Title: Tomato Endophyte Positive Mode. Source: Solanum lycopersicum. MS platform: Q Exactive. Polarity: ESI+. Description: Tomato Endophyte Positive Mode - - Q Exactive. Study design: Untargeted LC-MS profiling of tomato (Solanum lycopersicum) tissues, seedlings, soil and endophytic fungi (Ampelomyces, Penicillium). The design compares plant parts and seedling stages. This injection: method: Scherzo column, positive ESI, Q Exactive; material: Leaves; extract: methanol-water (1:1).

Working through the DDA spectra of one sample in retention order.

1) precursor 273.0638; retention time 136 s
{"peaks": [[99.044,100,"C5H7O2+"],[273.063,78,"C8H17O8S+ (precursor)"],[81.034,42,"C5H5O+"],[117.055,38,"C5H9O3+"],[71.049,32,"C4H7O+"],[120.996,27,"C3H5O3S+"],[149.027,25,"C5H9O3S+"],[255.053,20,"C8H15O7S+"],[209.051,18],[97.029,17,"C5H5O2+"],[135.065,15,"C5H11O4+"],[131.016,14,"C5H7O2S+"],[71.013,14,"C3H3O2+"],[73.029,13,"C3H5O2+"],[89.006,12,"C3H5OS+"],[165.022,11,"C5H9O4S+"],[87.044,11,"C4H7O2+"],[75.044,10,"C3H7O2+"]]}
ID: Likely formula C8H16O8S ([M+H]+, ion C8H17O8S+).
Candidates for C8H16O8S [M+H]+, with the chance of each: O=C(O)C(O)CS(=O)CC(O)C(O)C(O)CO (in silico) (0.17); none of these (0.83)

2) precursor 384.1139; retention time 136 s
{"peaks": [[111.044,100,"C6H7O2+"],[193.071,91,"C7H13O6+"],[129.055,81,"C6H9O3+"],[139.039,52,"C7H7O3+"],[157.050,46,"C7H9O4+"],[147.065,43,"C6H11O4+"],[95.049,37,"C6H7O+"],[83.049,35,"C5H7O+"],[85.028,28,"C4H5O2+"],[261.060,27,"C10H13O8+"],[331.066,19,"C13H15O10+"],[303.070,18],[93.033,16,"C6H5O+"],[175.061,13,"C7H11O5+"],[367.088,13,"C13H19O12+"],[121.029,13,"C7H5O2+"],[349.078,13,"C13H17O11+"],[321.082,12,"C12H17O10+"]]}
ID: The ion is C13H22NO12+.

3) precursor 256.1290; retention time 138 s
{"peaks": [[155.082,100,"C7H11N2O2+"],[114.055,30,"C5H8NO2+"],[256.130,30,"C11H18N3O4+ (precursor)"],[127.050,11,"C5H7N2O2+"],[83.061,9,"C4H7N2+"],[86.060,8,"C4H8NO+"],[127.087,7,"C6H11N2O+"],[97.076,6,"C5H9N2+"],[124.039,3],[109.076,3],[99.092,3]]}
ID: The ion is C11H18N3O4+. Likely class: Carboxylic acids and derivatives.

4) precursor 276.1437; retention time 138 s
{"peaks": [[138.055,100,"C7H8NO2+"],[230.139,68,"C11H20NO4+"],[258.134,56,"C12H20NO5+"],[276.144,55,"C12H22NO6+ (precursor)"],[86.097,39,"C5H12N+"],[97.028,23,"C5H5O2+"],[168.066,23],[132.102,21,"C6H14NO2+"],[144.066,21,"C6H10NO3+"],[88.039,21,"C3H6NO2+"],[212.128,21,"C11H18NO3+"],[126.055,20,"C6H8NO2+"],[214.071,17,"C9H12NO5+"],[96.044,13,"C5H6NO+"],[112.039,12,"C5H6NO2+"],[87.032,11],[127.039,11,"C6H7O3+"],[188.092,11,"C8H14NO4+"]]}
ID: The ion is C12H22NO6+.

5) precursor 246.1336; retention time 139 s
{"peaks": [[200.128,100,"C10H18NO3+"],[228.123,45,"C11H18NO4+"],[246.134,35,"C11H20NO5+ (precursor)"],[86.097,28,"C5H12N+"],[182.118,27,"C10H16NO2+"],[87.032,21],[131.058,18],[98.097,14,"C6H12N+"],[218.139,13,"C10H20NO4+"],[114.055,11,"C5H8NO2+"],[70.065,9,"C4H8N+"],[199.978,7],[85.028,6,"C4H5O2+"],[131.951,6],[164.107,6,"C10H14NO+"],[84.044,5,"C4H6NO+"],[84.081,4,"C5H10N+"],[87.044,4,"C4H7O2+"]]}
ID: The ion is C11H20NO5+.

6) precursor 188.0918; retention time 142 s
{"peaks": [[146.081,100,"C6H12NO3+"],[142.086,47,"C7H12NO2+"],[100.076,42,"C5H10NO+"],[101.060,26,"C5H9O2+"],[83.049,21,"C5H7O+"],[188.092,15,"C8H14NO4+ (precursor)"],[128.071,10,"C6H10NO2+"],[82.065,9,"C5H8N+"],[129.055,7,"C6H9O3+"],[142.123,5],[87.044,3],[84.045,3],[111.044,2],[170.081,2]]}
ID: The ion is C8H14NO4+.

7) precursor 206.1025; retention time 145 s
{"peaks": [[146.081,100,"C6H12NO3+"],[142.086,54,"C7H12NO2+"],[188.092,39,"C8H14NO4+"],[100.076,31,"C5H10NO+"],[101.060,29,"C5H9O2+"],[90.055,23,"C3H8NO2+"],[83.049,17,"C5H7O+"],[128.071,14,"C6H10NO2+"],[206.103,13,"C8H16NO5+ (precursor)"],[82.065,8,"C5H8N+"],[136.062,7],[170.082,6,"C8H12NO3+"],[142.032,6],[129.054,6,"C6H9O3+"],[70.066,6,"C4H8N+"],[72.045,5,"C3H6NO+"],[160.097,4,"C7H14NO3+"],[71.050,4,"C4H7O+"]]}
ID: The ion is C8H16NO5+.

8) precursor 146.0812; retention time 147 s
{"peaks": [[146.081,100,"C6H12NO3+ (precursor)"],[100.076,55,"C5H10NO+"],[101.060,44,"C5H9O2+"],[83.049,30,"C5H7O+"],[72.081,24,"C4H10N+"],[100.039,18,"C4H6NO2+"],[128.071,15,"C6H10NO2+"],[100.047,13],[82.065,13,"C5H8N+"],[86.060,11,"C4H8NO+"],[129.055,10,"C6H9O3+"],[90.948,10],[118.967,10],[81.034,9,"C5H5O+"],[111.044,8,"C6H7O2+"],[112.112,7],[72.937,7],[110.060,7,"C6H8NO+"]]}
ID: The ion is C6H12NO3+. May be an in-source fragment.

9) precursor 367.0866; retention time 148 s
{"peaks": [[111.044,100,"C6H7O2+"],[129.055,55,"C6H9O3+"],[139.039,45,"C7H7O3+"],[83.049,43,"C5H7O+"],[157.050,36,"C7H9O4+"],[303.071,25,"C12H15O9+"],[95.049,24,"C6H7O+"],[193.071,23,"C7H13O6+"],[113.023,21,"C5H5O3+"],[93.034,20,"C6H5O+"],[147.065,19,"C6H11O4+"],[85.029,14,"C4H5O2+"],[287.075,13,"C12H15O8+"],[331.067,11,"C13H15O10+"],[215.055,10,"C9H11O6+"],[174.992,9],[121.028,9,"C7H5O2+"],[193.002,8]]}
ID: Best ion formula, uncertain: C13H19O12+. This ion alone may not settle the call.

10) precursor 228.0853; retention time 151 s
{"peaks": [[228.085,100,"C10H14NO5+ (precursor)"],[154.050,94,"C7H8NO3+"],[210.075,24],[80.050,21,"C5H6N+"],[138.055,12,"C7H8NO2+"],[164.071,10,"C9H10NO2+"],[180.066,10,"C9H10NO3+"],[138.091,9,"C8H12NO+"],[126.055,8,"C6H8NO2+"],[110.060,6,"C6H8NO+"],[179.039,6],[182.080,5],[170.034,5],[136.076,4,"C8H10NO+"],[108.044,4,"C6H6NO+"],[97.029,3],[192.066,3],[111.968,2]]}
ID: The ion is C10H14NO5+.

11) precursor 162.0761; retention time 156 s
{"peaks": [[116.071,100,"C5H10NO2+"],[85.029,44,"C4H5O2+"],[120.066,38,"C4H10NO3+"],[74.060,27,"C3H8NO+"],[103.039,26,"C4H7O3+"],[151.977,18],[102.055,10,"C4H8NO2+"],[162.076,9,"C6H12NO4+ (precursor)"],[90.948,8],[133.966,6],[98.060,4,"C5H8NO+"],[72.937,4],[144.066,4],[108.958,3],[135.044,3]]}
ID: Likely formula C6H11NO4 ([M+H]+, ion C6H12NO4+).

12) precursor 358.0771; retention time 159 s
{"peaks": [[202.071,100,"C8H12NO5+"],[128.034,51,"C5H6NO3+"],[358.076,40,"C14H16NO10+ (precursor)"],[185.044,20,"C8H9O5+"],[84.044,17,"C4H6NO+"],[184.061,15,"C8H10NO4+"],[138.055,11,"C7H8NO2+"],[154.050,10,"C7H8NO3+"],[166.050,9,"C8H8NO3+"],[94.029,6,"C5H4NO+"],[157.013,6,"C6H5O5+"],[242.150,6],[111.044,5,"C6H7O2+"],[196.059,4],[112.075,4],[174.040,4],[198.123,3]]}
ID: Best ion formula, uncertain: C14H16NO10+.

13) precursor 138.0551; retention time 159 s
{"peaks": [[138.055,100,"C7H8NO2+ (precursor)"],[96.044,18,"C5H6NO+"],[121.065,10],[110.060,8,"C6H8NO+"],[94.065,6,"C6H8N+"],[98.013,2],[82.065,2,"C5H8N+"],[128.951,2],[97.028,1,"C5H5O2+"],[89.007,1],[93.070,1],[114.971,1],[120.044,1,"C7H6NO+"],[95.049,1,"C6H7O+"],[103.054,1],[83.049,1],[85.029,1]]}
ID: The ion is C7H8NO2+.

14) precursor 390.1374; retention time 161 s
{"peaks": [[228.085,100,"C8H15NNaO5+"],[390.138,92,"C14H25NNaO10+ (precursor)"],[210.074,21,"C8H13NNaO4+"],[182.080,2]]}
ID: Likely formula C14H25NO10 ([M+Na]+, ion C14H25NNaO10+).

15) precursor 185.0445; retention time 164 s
{"peaks": [[121.028,100,"C7H5O2+"],[185.045,97,"C8H9O5+ (precursor)"],[151.977,78],[97.028,78,"C5H5O2+"],[113.964,74],[125.023,69,"C6H5O3+"],[131.974,56],[111.044,41,"C6H7O2+"],[167.034,40,"C8H7O4+"],[81.034,32,"C5H5O+"],[90.948,30],[83.049,26,"C5H7O+"],[133.966,25],[139.039,24,"C7H7O3+"],[109.029,21,"C6H5O2+"],[72.937,19],[137.023,17,"C7H5O3+"],[93.033,15,"C6H5O+"]]}
ID: The ion is C8H9O5+.

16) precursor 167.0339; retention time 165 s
{"peaks": [[121.028,100,"C7H5O2+"],[109.029,35,"C6H5O2+"],[111.044,21,"C6H7O2+"],[167.034,14,"C8H7O4+ (precursor)"],[83.049,12,"C5H7O+"],[81.034,12,"C5H5O+"],[97.028,9,"C5H5O2+"],[149.023,7,"C8H5O3+"],[137.023,4,"C7H5O3+"],[108.021,4],[95.049,4],[93.034,4],[139.039,3],[103.039,3],[121.084,3],[120.081,2]]}
ID: The ion is C8H7O4+.

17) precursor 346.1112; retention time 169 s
{"peaks": [[346.112,100,"C12H21NNaO9+ (precursor)"],[184.058,99,"C6H11NNaO4+"],[138.053,15,"C5H9NNaO2+"],[166.048,7,"C6H9NNaO3+"],[315.068,7,"C11H16NaO9+"],[152.057,3],[153.016,2],[185.042,2]]}
ID: Likely formula C12H21NO9 ([M+Na]+, ion C12H21NNaO9+).

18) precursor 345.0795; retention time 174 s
{"peaks": [[345.079,100,"C12H18NaO10+ (precursor)"],[327.068,31,"C12H16NaO9+"],[229.068,26,"C8H14NaO6+"],[211.058,8,"C8H12NaO5+"],[139.000,7,"C4H4NaO4+"],[153.053,2,"C6H10NaO3+"],[163.000,1,"C6H4NaO4+"],[153.016,1,"C5H6NaO4+"],[309.058,1],[97.026,1],[187.058,1],[169.047,1],[241.033,1],[181.011,1],[85.029,1]]}
ID: Likely formula C12H18O10 ([M+Na]+, ion C12H18NaO10+).
Candidates for C12H18O10 [M+Na]+, with the chance of each: Lepidimoic acid, CC1OC(O)C(OC2OC(C(=O)O)=CC(O)C2O)C(O)C1O (0.37); CC(O)C(O)C(O)C(C=O)OC1OC(C(=O)O)=CC(O)C1O (0.14); CC(O)C1OC(O)C(OC2OC(C(=O)O)=CC(O)C2O)C1O (0.04); none of these (0.45)

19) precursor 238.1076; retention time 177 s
{"peaks": [[98.060,100,"C5H8NO+"],[220.097,42,"C12H14NO3+"],[87.044,20,"C4H7O2+"],[126.055,17,"C6H8NO2+"],[202.086,13,"C12H12NO2+"],[134.060,10,"C8H8NO+"],[238.108,8,"C12H16NO4+ (precursor)"],[70.065,7,"C4H8N+"],[86.060,7,"C4H8NO+"],[107.049,6,"C7H7O+"],[146.060,2],[113.023,2],[184.076,2]]}
ID: Likely formula C12H15NO4 ([M+H]+, ion C12H16NO4+). Likely class: Organooxygen compounds.
Candidates for C12H15NO4 [M+H]+, with the chance of each: O=C(O)CCCNCC(=O)c1ccc(O)cc1 (in silico) (0.18); none of these (0.82)

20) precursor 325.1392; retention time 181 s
{"peaks": [[145.076,100,"C9H9N2+"],[325.139,80,"C15H21N2O6+ (precursor)"],[163.087,44,"C9H11N2O+"]]}
ID: Likely formula C15H20N2O6 ([M+H]+, ion C15H21N2O6+). Likely class: Organooxygen compounds.
Candidates for C15H20N2O6 [M+H]+, with the chance of each: Cc1ccc2nc(COC3OC(CO)C(O)C(O)C3O)[nH]c2c1 (in silico) (0.14); none of these (0.86)

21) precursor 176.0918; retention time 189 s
{"peaks": [[70.065,100,"C4H8N+"],[130.086,94,"C6H12NO2+"],[71.049,88,"C4H7O+"],[88.076,58,"C4H10NO+"],[134.081,37,"C5H12NO3+"],[117.055,10,"C5H9O3+"],[176.092,10,"C7H14NO4+ (precursor)"],[116.071,5,"C5H10NO2+"],[99.044,4,"C5H7O2+"],[140.071,4],[158.081,3],[98.060,3],[171.027,2],[112.076,2]]}
ID: Likely formula C7H13NO4 ([M+H]+, ion C7H14NO4+).
Candidates for C7H13NO4 [M+H]+, with the chance of each: 5-acetamido-2-hydroxypentanoic acid, CC(=O)NCCCC(O)C(=O)O (0.11); 2-acetamido-5-hydroxypentanoic acid, CC(=O)NC(CCCO)C(=O)O (in silico) (0.07); none of these (0.82)

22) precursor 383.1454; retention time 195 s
{"peaks": [[203.082,100,"C11H11N2O2+"],[175.087,50,"C10H11N2O+"],[157.076,41,"C10H9N2+"],[221.092,35,"C11H13N2O3+"],[263.103,34,"C13H15N2O4+"],[130.065,33,"C9H8N+"],[217.097,33,"C12H13N2O2+"],[158.060,31,"C10H8NO+"],[365.135,25,"C17H21N2O7+"],[245.092,23,"C13H13N2O3+"],[145.076,21,"C9H9N2+"],[85.029,21,"C4H5O2+"],[383.145,18,"C17H23N2O8+ (precursor)"],[144.081,16,"C10H10N+"],[227.082,15],[200.071,12,"C12H10NO2+"],[183.092,11,"C12H11N2+"],[185.071,10,"C11H9N2O+"]]}
ID: Likely formula C17H22N2O8 ([M+H]+, ion C17H23N2O8+).

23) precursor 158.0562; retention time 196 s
{"peaks": [[158.056,100,"C5H8N3O3+ (precursor)"],[70.040,84],[125.003,29],[97.008,19],[112.051,18,"C4H6N3O+"],[146.961,12],[128.951,12],[106.992,10],[112.076,8],[153.956,6],[125.961,6],[72.937,6],[135.946,5],[70.065,5,"C4H8N+"],[90.948,5],[140.034,5],[84.045,4,"C4H6NO+"],[140.070,4]]}
ID: Likely formula C5H7N3O3 ([M+H]+, ion C5H8N3O3+).
Candidates for C5H7N3O3 [M+H]+, with the chance of each: 2-hydroxy-3-(1,2,4-triazol-1-yl)propanoic acid, O=C(O)C(O)Cn1cncn1 (0.21); none of these (0.79)

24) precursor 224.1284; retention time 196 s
{"peaks": [[121.065,100,"C8H9O+"],[224.129,37,"C12H18NO3+ (precursor)"],[93.070,12,"C7H9+"],[104.071,8,"C4H10NO2+"],[87.044,5,"C4H7O2+"],[86.060,5,"C4H8NO+"],[165.055,5,"C9H9O3+"],[91.054,4,"C7H7+"],[95.049,3],[155.975,2],[103.054,2],[79.054,2]]}
ID: The ion is C12H18NO3+.

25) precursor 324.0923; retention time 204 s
{"peaks": [[97.028,100,"C5H5O2+"],[288.071,77,"C11H14NO8+"],[306.081,61,"C11H16NO9+"],[84.045,45,"C4H6NO+"],[270.060,26,"C11H12NO7+"],[206.045,24,"C10H8NO4+"],[324.092,23,"C11H18NO10+ (precursor)"],[130.050,22,"C5H8NO3+"],[260.076,18,"C10H14NO7+"],[134.060,17],[126.055,16,"C6H8NO2+"],[226.071,15,"C10H12NO5+"],[208.060,15,"C10H10NO4+"],[162.055,15],[180.066,12,"C9H10NO3+"],[224.056,12,"C10H10NO5+"],[102.055,11,"C4H8NO2+"],[114.055,11,"C5H8NO2+"]]}
ID: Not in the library, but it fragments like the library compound (O=CC(NC(CCC(=O)O)C(=O)O)C(O)C(O)C(O)CO) offset by +13.9793 = +O -H2. Likely C11H17NO10, observed as [M+H]+. The formula is firmer than the structure.

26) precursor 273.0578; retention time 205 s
{"peaks": [[273.058,100,"C9H14NaO8+ (precursor)"],[213.037,21,"C7H10NaO6+"],[255.047,11,"C9H12NaO7+"],[153.017,7],[158.977,5],[216.983,4],[139.000,3,"C4H4NaO4+"],[116.966,2],[137.021,1,"C5H6NaO3+"],[85.028,1,"C4H5O2+"],[140.966,1,"CHO8+"],[199.021,1,"C6H8NaO6+"],[121.065,1,"C8H9O+"],[147.044,1,"C9H7O2+"],[177.058,1],[182.975,1],[104.106,1],[70.065,1]]}
ID: Likely formula C9H14O8 ([M+Na]+, ion C9H14NaO8+).

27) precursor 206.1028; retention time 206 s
{"peaks": [[206.103,100,"C8H16NO5+ (precursor)"],[188.092,78,"C8H14NO4+"],[90.055,73,"C3H8NO2+"],[174.078,72],[128.071,44,"C6H10NO2+"],[71.049,35,"C4H7O+"],[170.081,29,"C8H12NO3+"],[116.034,19,"C4H6NO3+"],[183.007,17],[85.029,16,"C4H5O2+"],[73.029,16,"C3H5O2+"],[72.045,14,"C3H6NO+"],[136.062,12],[89.060,12,"C4H9O2+"],[100.039,11,"C4H6NO2+"],[160.097,11,"C7H14NO3+"],[110.060,10,"C6H8NO+"],[146.081,9,"C6H12NO3+"]]}
ID: Likely formula C8H15NO5 ([M+H]+, ion C8H16NO5+).
Candidates for C8H15NO5 [M+H]+, with the chance of each: 3-[(2,3-dihydroxy-3-methylbutanoyl)amino]propanoic acid, CC(C)(O)C(O)C(=O)NCCC(=O)O (0.11); 3-[(2,4-dihydroxy-3-methylbutanoyl)amino]propanoic acid, CC(CO)C(O)C(=O)NCCC(=O)O (0.04); none of these (0.85)

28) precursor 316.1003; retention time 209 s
{"peaks": [[316.100,100,"C11H19NNaO8+ (precursor)"],[226.069,23,"C8H13NNaO5+"],[244.079,17,"C8H15NNaO6+"],[298.090,5,"C11H17NNaO7+"],[208.058,4,"C8H11NNaO4+"],[113.021,3,"C3H6NaO3+"],[114.092,3],[70.065,2],[148.037,2,"C6H7NNaO2+"],[175.119,2],[72.081,2],[116.070,2],[87.044,2],[154.050,1],[158.093,1],[138.055,1,"C7H8NO2+"],[85.028,1],[84.081,1]]}
ID: Level 3: C11H19NO8 | [M+Na]+ | N-Acetylmuramic Acid or isomer | CC(=O)NC1C(O)OC(CO)C(O)C1OC(C)C(=O)O

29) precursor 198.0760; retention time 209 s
{"peaks": [[180.066,100,"C9H10NO3+"],[198.076,45,"C9H12NO4+ (precursor)"],[152.071,30,"C8H10NO2+"],[136.076,18,"C8H10NO+"],[92.050,9,"C6H6N+"],[134.060,9,"C8H8NO+"],[154.050,8,"C7H8NO3+"],[162.055,8,"C9H8NO2+"],[174.985,8],[91.054,6,"C7H7+"],[124.076,5,"C7H10NO+"],[121.065,5,"C8H9O+"],[106.065,5,"C7H8N+"],[118.065,4,"C8H8N+"],[140.071,4,"C7H10NO2+"],[85.029,4,"C4H5O2+"],[109.028,4],[170.081,4]]}
ID: The ion is C9H12NO4+. Likely class: Benzene and substituted derivatives.
